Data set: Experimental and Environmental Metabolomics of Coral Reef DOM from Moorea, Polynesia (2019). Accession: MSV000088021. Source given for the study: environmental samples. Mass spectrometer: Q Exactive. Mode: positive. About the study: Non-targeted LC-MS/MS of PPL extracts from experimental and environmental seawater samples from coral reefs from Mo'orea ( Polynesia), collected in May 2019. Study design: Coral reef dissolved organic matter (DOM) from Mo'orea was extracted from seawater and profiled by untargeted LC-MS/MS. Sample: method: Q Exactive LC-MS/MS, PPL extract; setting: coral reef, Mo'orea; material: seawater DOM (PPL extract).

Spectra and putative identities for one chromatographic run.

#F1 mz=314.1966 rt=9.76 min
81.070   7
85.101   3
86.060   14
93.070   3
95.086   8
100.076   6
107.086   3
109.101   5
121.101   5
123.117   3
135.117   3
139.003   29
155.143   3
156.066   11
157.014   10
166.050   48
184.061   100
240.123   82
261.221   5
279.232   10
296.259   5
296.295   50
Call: Fragments: 240.123 C12H18NO4+, 184.061 C8H10NO4+, 166.050 C8H8NO3+, 86.060 C4H8NO+. Composition C16H28NO5+; not identified further. Confidence 0.96.

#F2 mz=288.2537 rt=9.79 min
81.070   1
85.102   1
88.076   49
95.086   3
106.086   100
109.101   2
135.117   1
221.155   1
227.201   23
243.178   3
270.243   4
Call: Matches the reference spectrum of Lauryl diethanolamide. Formula C16H33NO3, ion [M+H]+, structure CCCCCCCCCCCC(=O)N(CCO)CCO. Branching and double-bond position are not determined by this spectrum. Compound class: Lipids and lipid-like molecules / Fatty Acyls.

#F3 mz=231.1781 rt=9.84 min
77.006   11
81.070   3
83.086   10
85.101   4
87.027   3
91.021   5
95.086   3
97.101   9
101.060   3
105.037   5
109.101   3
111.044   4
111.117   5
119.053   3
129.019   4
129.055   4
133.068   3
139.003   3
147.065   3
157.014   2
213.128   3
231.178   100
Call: Main product ions: 111.117 C8H15+, 105.037 C4H9OS+, 97.101 C7H13+, 91.021 C3H7OS+, 83.086 C6H11+, 77.006 C2H5OS+. C13H27OS+; most likely C13H26OS as [M+H]+. No structure assigned. Confidence 0.92.

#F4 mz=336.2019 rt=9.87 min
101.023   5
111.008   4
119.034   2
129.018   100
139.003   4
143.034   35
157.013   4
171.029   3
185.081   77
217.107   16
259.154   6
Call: Fragment formulas: 259.154 C13H23O5+, 217.107 C10H17O5+, 143.034 C6H7O4+, 129.018 C5H5O4+, 111.008 C5H3O3+, 101.023 C4H5O3+. C15H30NO7+; most likely C15H26O7 as [M+NH4]+. No structure assigned. Class: Carboxylic acids and derivatives. Confidence 1.00.
Chance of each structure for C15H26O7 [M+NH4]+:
CCCCOC(=O)CC(O)(CC(=O)OCCCC)C(=O)OC (in silico): 0.08
CCCCOC(=O)CC(O)(CC(=O)OC)C(=O)OCCCC (in silico): 0.04
something else: 0.88

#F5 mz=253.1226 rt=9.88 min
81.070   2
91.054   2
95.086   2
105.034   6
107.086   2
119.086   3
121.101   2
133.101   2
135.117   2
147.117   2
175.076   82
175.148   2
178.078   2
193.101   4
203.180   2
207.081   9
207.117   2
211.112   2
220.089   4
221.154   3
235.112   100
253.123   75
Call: Peaks explained: 235.112 C17H15O+, 207.081 C15H11O+, 175.076 C11H11O2+, 105.034 C7H5O+. C17H17O2+; most likely C17H16O2 as [M+H]+. No structure assigned. Confidence 0.98.

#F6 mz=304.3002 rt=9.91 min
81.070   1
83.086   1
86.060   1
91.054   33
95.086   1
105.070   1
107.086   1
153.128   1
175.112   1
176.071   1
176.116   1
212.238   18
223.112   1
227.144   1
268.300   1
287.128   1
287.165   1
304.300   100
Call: Main product ions: 212.238 C14H30N+, 91.054 C7H7+. Benzododecinium, CCCCCCCCCCCC[N+](C)(C)Cc1ccccc1 or a close isomer (C21H38N, [M]+). Class: Benzene and substituted derivatives. Confidence 0.96.
Chance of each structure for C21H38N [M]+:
Benzododecinium, CCCCCCCCCCCC[N+](C)(C)Cc1ccccc1: 0.96
something else: 0.04

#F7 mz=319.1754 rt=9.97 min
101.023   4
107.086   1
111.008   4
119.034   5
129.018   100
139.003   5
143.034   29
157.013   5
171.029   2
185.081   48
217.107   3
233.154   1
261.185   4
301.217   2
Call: Peaks explained: 185.081 C9H13O4+, 129.018 C5H5O4+. C15H27O7+; most likely C15H26O7 as [M+H]+. No structure assigned. Class: Carboxylic acids and derivatives. Confidence 1.00.
Chance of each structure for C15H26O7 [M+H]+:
CCCCOC(=O)CC(O)(CC(=O)OCCCC)C(=O)OC (in silico): 0.12
CCCCOC(=O)CC(O)(CC(=O)OC)C(=O)OCCCC (in silico): 0.07
CCCCOC(CC(=O)OC)(CC(=O)OCCC)C(=O)OC: 0.03
something else: 0.78

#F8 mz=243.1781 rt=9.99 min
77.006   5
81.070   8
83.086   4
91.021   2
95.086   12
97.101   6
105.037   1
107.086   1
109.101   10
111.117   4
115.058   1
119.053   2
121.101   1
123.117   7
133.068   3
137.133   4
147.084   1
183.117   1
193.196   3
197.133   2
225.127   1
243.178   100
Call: Assigned ions: 109.101 C8H13+, 95.086 C7H11+, 81.070 C6H9+. Composition C14H27OS+; not identified further. Confidence 0.90.

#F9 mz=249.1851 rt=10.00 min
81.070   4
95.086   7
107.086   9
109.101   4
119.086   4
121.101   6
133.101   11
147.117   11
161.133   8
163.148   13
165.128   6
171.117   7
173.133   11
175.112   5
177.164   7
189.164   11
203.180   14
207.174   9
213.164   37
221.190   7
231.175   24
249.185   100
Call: Fragments: 231.175 C16H23O+, 213.164 C16H21+, 203.180 C15H23+, 163.148 C12H19+, 147.117 C11H15+, 133.101 C10H13+. Composition C16H25O2+; not identified further. Confidence 1.00.

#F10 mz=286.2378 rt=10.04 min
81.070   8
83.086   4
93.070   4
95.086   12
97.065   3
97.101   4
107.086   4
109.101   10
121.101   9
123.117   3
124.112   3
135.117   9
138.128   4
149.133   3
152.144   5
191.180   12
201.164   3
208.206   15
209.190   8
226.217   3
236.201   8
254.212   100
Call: Main product ions: 254.212 C15H28NO2+, 208.206 C14H26N+, 95.086 C7H11+. Composition C16H32NO3+; not identified further. Confidence 1.00.

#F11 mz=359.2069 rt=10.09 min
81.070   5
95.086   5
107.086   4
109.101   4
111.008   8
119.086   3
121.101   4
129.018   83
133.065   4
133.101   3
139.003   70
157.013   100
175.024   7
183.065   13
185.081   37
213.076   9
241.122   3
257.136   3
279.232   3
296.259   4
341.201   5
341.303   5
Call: Composition C18H31O7+; not identified further. Class: Carboxylic acids and derivatives. Confidence 1.00.

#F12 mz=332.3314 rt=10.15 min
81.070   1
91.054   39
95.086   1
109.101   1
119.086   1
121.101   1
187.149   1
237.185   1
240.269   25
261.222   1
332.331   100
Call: Fragment formulas: 240.269 C16H34N+, 91.054 C7H7+. Composition C23H42N+; not identified further. Class: Benzene and substituted derivatives. Confidence 1.00.

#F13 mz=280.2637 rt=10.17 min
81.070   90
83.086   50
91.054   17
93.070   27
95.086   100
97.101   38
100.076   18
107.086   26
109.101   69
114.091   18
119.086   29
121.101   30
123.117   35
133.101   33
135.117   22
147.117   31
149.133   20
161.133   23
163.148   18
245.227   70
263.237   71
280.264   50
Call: Peaks explained: 95.086 C7H11+, 81.070 C6H9+. Composition C18H34NO+; not identified further. Class: Fatty Acyls. Confidence 0.99.

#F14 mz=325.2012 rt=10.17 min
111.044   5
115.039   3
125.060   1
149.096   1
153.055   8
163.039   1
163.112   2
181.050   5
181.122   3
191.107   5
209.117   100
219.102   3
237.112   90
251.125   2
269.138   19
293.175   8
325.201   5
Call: Fragment formulas: 237.112 C13H17O4+, 209.117 C12H17O3+. Tentative composition C18H29O5+. Confidence 0.84.

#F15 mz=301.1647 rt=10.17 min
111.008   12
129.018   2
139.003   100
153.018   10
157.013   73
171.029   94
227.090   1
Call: Main product ions: 171.029 C7H7O5+, 157.013 C6H5O5+, 153.018 C7H5O4+, 111.008 C5H3O3+. C15H25O6+; most likely C15H24O6 as [M+H]+. No structure assigned. Confidence 0.85.
Chance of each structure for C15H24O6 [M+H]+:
CCCCOC(=O)C=C(CC(=O)OCCCC)C(=O)OC (in silico): 0.10
CCCCOC(=O)CC(=CC(=O)OC)C(=O)OCCCC (in silico): 0.06
something else: 0.84

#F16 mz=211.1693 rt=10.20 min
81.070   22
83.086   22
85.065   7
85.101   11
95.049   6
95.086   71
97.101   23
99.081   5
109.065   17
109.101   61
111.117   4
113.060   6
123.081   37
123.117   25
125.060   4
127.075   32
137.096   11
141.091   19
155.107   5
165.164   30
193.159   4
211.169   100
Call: Fragment formulas: 127.075 C7H11O2+, 123.081 C8H11O+, 109.101 C8H13+, 95.086 C7H11+. C13H23O2+; most likely C13H22O2 as [M+H]+. No structure assigned. Confidence 0.99.

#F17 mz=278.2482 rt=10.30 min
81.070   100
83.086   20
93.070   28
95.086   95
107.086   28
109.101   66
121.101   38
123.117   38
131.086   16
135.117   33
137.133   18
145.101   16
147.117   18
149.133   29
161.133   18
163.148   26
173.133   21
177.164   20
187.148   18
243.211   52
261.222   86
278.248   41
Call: Assigned ions: 261.222 C18H29O+, 243.211 C18H27+, 123.117 C9H15+, 109.101 C8H13+, 95.086 C7H11+, 81.070 C6H9+. Composition C18H32NO+; not identified further. Confidence 0.96.

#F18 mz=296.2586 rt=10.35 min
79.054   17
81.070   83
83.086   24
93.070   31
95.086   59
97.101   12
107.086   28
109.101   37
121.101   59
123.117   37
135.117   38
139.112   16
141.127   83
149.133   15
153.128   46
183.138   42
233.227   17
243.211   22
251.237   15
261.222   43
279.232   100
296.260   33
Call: Fragment formulas: 279.232 C18H31O2+, 81.070 C6H9+. Composition C18H34NO2+; not identified further. Confidence 1.00.

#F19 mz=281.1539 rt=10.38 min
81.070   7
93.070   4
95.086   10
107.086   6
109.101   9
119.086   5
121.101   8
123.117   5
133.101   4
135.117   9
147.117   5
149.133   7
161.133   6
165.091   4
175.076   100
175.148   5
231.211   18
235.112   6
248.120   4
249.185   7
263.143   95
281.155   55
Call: Fragments: 263.143 C19H19O+, 175.076 C11H11O2+, 109.101 C8H13+, 95.086 C7H11+. Composition C19H21O2+; not identified further. Confidence 0.99.

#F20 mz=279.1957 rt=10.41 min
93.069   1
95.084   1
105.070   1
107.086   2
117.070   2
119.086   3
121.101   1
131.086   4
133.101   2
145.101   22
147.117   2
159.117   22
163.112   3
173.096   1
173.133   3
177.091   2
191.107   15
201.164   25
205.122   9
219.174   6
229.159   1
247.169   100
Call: Peaks explained: 247.169 C16H23O2+, 201.164 C15H21+. Composition C17H27O3+; not identified further. Confidence 1.00.
